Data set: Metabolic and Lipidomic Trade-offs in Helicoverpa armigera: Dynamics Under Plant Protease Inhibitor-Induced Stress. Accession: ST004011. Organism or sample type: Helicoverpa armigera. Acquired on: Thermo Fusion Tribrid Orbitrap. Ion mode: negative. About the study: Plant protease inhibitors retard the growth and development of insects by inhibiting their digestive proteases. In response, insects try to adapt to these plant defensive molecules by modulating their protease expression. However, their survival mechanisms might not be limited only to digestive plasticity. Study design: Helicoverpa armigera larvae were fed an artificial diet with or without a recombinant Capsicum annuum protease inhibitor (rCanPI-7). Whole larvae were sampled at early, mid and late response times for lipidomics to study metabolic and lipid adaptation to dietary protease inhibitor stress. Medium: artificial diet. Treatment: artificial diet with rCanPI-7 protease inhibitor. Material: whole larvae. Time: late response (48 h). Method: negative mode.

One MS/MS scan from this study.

{"spectrumId": 1, "collisionEnergy": 30, "precursorCharge": "1-", "selectedIonMz": 869.6019, "rtS": 744, "Mz": [741.592, 700.484, 528.510, 406.916, 406.829, 353.700, 344.884, 312.870, 245.190, 112.985], "i": [25, 3, 4, 4, 3, 3, 3, 4, 3, 100], "ion": ["", "", "C34H67NNaO-", "", "", "", "", "", "", "C2H2NaO4-"]}
Result: Composition C45H87N2NaO10P-; not identified further. Another ion of the same compound would help confirm this.
